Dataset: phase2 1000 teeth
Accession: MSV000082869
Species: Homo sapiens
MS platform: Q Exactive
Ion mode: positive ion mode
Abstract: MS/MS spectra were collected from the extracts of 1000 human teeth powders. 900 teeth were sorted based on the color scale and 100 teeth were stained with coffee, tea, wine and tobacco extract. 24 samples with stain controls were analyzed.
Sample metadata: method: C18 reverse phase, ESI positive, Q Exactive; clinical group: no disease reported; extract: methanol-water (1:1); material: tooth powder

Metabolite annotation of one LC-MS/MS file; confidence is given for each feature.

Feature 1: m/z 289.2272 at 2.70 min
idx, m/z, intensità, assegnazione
1, 83.0605, 4.2, C4H7N2+
2, 86.0966, 11.8, C5H12N+
3, 120.0809, 6.9, C8H10N+ from *Nc1c(C)cccc1C
4, 132.1022, 7.2, 
5, 140.1435, 100.0, C9H18N+ from *C1CCCCN1CCCC
6, 248.1280, 4.4, 
7, 289.2274, 33.4, C18H29N2O+ precursor
Assignment: Bupivacaine, CCCCN1CCCCC1C(=O)Nc1c(C)cccc1C; C18H28N2O, [M+H]+. No standard was run. Likely class: Carboxylic acids and derivatives. (p = 0.97).
Chance of each structure for C18H28N2O [M+H]+: Bupivacaine, CCCCN1CCCCC1C(=O)Nc1c(C)cccc1C, p=97%; not listed, p=3%

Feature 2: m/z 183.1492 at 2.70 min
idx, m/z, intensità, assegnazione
1, 85.0649, 9.2, C5H9O+ (C5H10N2 lost)
2, 100.0757, 17.2, C5H10NO+ (C5H9N lost)
3, 113.9637, 19.9, 
4, 131.9743, 9.5, 
5, 141.9588, 5.0, 
6, 156.1385, 100.0, C9H18NO+ (HCN lost)
7, 159.9693, 7.2, 
8, 183.1497, 14.7, C10H19N2O+ precursor
Assignment: Likely formula C10H18N2O ([M+H]+, ion C10H19N2O+). (p = 0.93)

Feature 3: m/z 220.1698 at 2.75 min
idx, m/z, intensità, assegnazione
1, 147.0806, 4.5, C10H11O+ (C4H11N lost)
2, 159.0807, 6.2, 
3, 161.0963, 94.1, C11H13O+ (C3H9N lost)
4, 203.1432, 14.5, C14H19O+ (NH3 lost)
5, 220.1698, 100.0, C14H22NO+ precursor
Assignment: Ion formula C14H22NO+; adduct and structure open. (p = 1.00)

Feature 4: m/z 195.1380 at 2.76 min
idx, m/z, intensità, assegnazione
1, 79.0546, 8.6, C6H7+ (C6H12O2 lost)
2, 81.0702, 33.4, C6H9+ (C6H10O2 lost)
3, 83.0497, 8.0, C5H7O+ (C7H12O lost)
4, 83.0860, 6.8, C6H11+ (C6H8O2 lost)
5, 85.0650, 11.8, C5H9O+ (C7H10O lost)
6, 93.0700, 41.7, C7H9+ (C5H10O2 lost)
7, 94.0290, 7.5, 
8, 95.0856, 40.2, C7H11+ (C5H8O2 lost)
9, 97.0651, 12.3, C6H9O+ (C6H10O lost)
10, 97.1014, 7.8, C7H13+ (C5H6O2 lost)
11, 105.0703, 7.9, C8H9+ (C4H10O2 lost)
12, 107.0857, 40.5, C8H11+ (C4H8O2 lost)
13, 109.1013, 33.3, C8H13+ (C4H6O2 lost)
14, 111.0806, 38.3, C7H11O+ (C5H8O lost)
15, 119.0855, 12.6, C9H11+ (C3H8O2 lost)
16, 121.0652, 7.3, C8H9O+ (C4H10O lost)
17, 121.1012, 26.4, C9H13+ (C3H6O2 lost)
18, 123.1174, 7.2, C9H15+ (C3H4O2 lost)
19, 125.0965, 7.6, C8H13O+ (C4H6O lost)
20, 133.1014, 20.4, C10H13+ (C2H6O2 lost)
21, 135.0807, 10.7, C9H11O+ (C3H8O lost)
22, 135.1169, 100.0, C10H15+ (C2H4O2 lost)
23, 136.0482, 9.3, 
24, 136.1121, 20.7, 
25, 137.0603, 6.1, C8H9O2+ (C4H10 lost)
26, 137.0961, 41.1, C9H13O+ (C3H6O lost)
27, 138.0665, 26.6, 
28, 139.0760, 29.5, C8H11O2+ (C4H8 lost)
29, 139.0870, 6.7, 
30, 149.0968, 6.2, C10H13O+ (C2H6O lost)
31, 149.1327, 50.7, C11H17+ (CH2O2 lost)
32, 153.0913, 8.9, C9H13O2+ (C3H6 lost)
33, 153.1031, 10.2, 
34, 153.1394, 9.0, 
35, 159.1170, 23.6, C12H15+ (2 H2O lost)
36, 177.1273, 58.4, C12H17O+ (H2O lost)
Assignment: Ion formula C12H19O2+; adduct and structure open. (p = 1.00)

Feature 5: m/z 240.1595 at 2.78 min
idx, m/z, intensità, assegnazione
1, 84.0811, 7.6, C5H10N+ (C8H12O3 lost)
2, 111.0805, 46.4, C7H11O+ (C6H11NO2 lost)
3, 139.0755, 95.7, C8H11O2+ (C5H11NO lost)
4, 151.1483, 5.6, C11H19+ (C2H3NO3 lost)
5, 195.1379, 100.0, C12H19O2+ (CH3NO lost)
6, 223.1325, 6.8, C13H19O3+ (NH3 lost)
7, 240.1589, 13.6, C13H22NO3+ precursor
Assignment: Ion formula C13H22NO3+; adduct and structure open. (p = 0.99)

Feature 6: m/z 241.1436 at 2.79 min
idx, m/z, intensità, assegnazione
1, 81.0699, 10.7, C6H9+ (C7H12O4 lost)
2, 86.0966, 5.8, 
3, 91.0542, 7.6, C7H7+ (C6H14O4 lost)
4, 95.0854, 6.3, C7H11+ (C6H10O4 lost)
5, 97.0648, 7.8, C6H9O+ (C7H12O3 lost)
6, 105.0701, 7.7, C8H9+ (C5H12O4 lost)
7, 107.0854, 8.8, C8H11+ (C5H10O4 lost)
8, 109.0647, 6.7, C7H9O+ (C6H12O3 lost)
9, 119.0857, 5.6, C9H11+ (C4H10O4 lost)
10, 121.1011, 7.9, C9H13+ (C4H8O4 lost)
11, 123.0806, 6.0, C8H11O+ (C5H10O3 lost)
12, 123.1170, 6.0, C9H15+ (C4H6O4 lost)
13, 135.1166, 7.7, C10H15+ (C3H6O4 lost)
14, 143.0854, 6.1, C11H11+ (C2H10O4 lost)
15, 145.1014, 11.0, C11H13+ (C2H8O4 lost)
16, 159.1169, 16.9, C12H15+ (CH6O4 lost)
17, 163.1116, 6.3, C11H15O+ (C2H6O3 lost)
18, 177.1277, 37.1, C12H17O+ (CH2O2 + H2O lost)
19, 187.1121, 22.6, C13H15O+ (3 H2O lost)
20, 195.1374, 32.4, C12H19O2+ (CH2O2 lost)
21, 205.1226, 100.0, C13H17O2+ (2 H2O lost)
22, 223.1331, 53.0, C13H19O3+ (H2O lost)
23, 223.1694, 7.1, 
24, 224.1435, 5.8, 
25, 241.1422, 28.6, C13H21O4+ precursor
Assignment: Ion formula C13H21O4+; adduct and structure open. (p = 1.00)

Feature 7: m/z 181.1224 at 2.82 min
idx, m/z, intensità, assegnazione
1, 79.0545, 13.6, C6H7+ (C5H10O2 lost)
2, 81.0702, 11.8, C6H9+ (C5H8O2 lost)
3, 85.0653, 5.0, C5H9O+ (C6H8O lost)
4, 91.0542, 7.8, C7H7+ (C4H10O2 lost)
5, 93.0701, 28.9, C7H9+ (C4H8O2 lost)
6, 95.0856, 11.9, C7H11+ (C4H6O2 lost)
7, 97.0652, 14.1, C6H9O+ (C5H8O lost)
8, 97.0761, 13.1, 
9, 105.0698, 13.2, C8H9+ (C3H8O2 lost)
10, 107.0856, 20.1, C8H11+ (C3H6O2 lost)
11, 111.0556, 10.1, 
12, 111.9686, 9.8, 
13, 119.0857, 37.9, C9H11+ (C2H6O2 lost)
14, 121.0650, 6.1, C8H9O+ (C3H8O lost)
15, 121.1013, 100.0, C9H13+ (C2H4O2 lost)
16, 123.0806, 38.1, C8H11O+ (C3H6O lost)
17, 125.0711, 14.5, 
18, 129.9790, 7.8, 
19, 135.0806, 6.3, C9H11O+ (C2H6O lost)
20, 135.1170, 20.3, C10H15+ (CH2O2 lost)
21, 136.1122, 9.4, 
22, 139.0216, 5.8, 
23, 139.0873, 6.7, 
24, 139.1115, 10.1, C9H15O+ (C2H2O lost)
25, 145.1015, 29.8, C11H13+ (2 H2O lost)
26, 147.0811, 12.6, C10H11O+ (CH6O lost)
27, 148.0884, 5.8, 
28, 152.0946, 44.7, 
29, 153.1024, 5.7, 
30, 157.9743, 7.0, 
31, 163.1121, 39.0, C11H15O+ (H2O lost)
32, 163.1238, 15.5, 
33, 163.1476, 4.9, 
Assignment: Ion formula C11H17O2+; adduct and structure open. (p = 1.00)

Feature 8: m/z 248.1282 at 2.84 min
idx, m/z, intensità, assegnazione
1, 161.0599, 30.6, C10H9O2+ (C4H9NO lost)
2, 163.0755, 7.5, C10H11O2+ (C4H7NO lost)
3, 164.0707, 7.1, C9H10NO2+ (C5H8O lost)
4, 189.0548, 40.7, C11H9O3+ (C3H9N lost)
5, 203.1068, 100.0, C13H15O2+ (CH3NO lost)
6, 206.0814, 33.8, C11H12NO3+ (C3H6 lost)
7, 206.1169, 7.4, C12H16NO2+ (C2H2O lost)
8, 231.1018, 46.6, C14H15O3+ (NH3 lost)
9, 248.1280, 20.7, C14H18NO3+ precursor
Assignment: Ion formula C14H18NO3+; adduct and structure open. (p = 1.00)
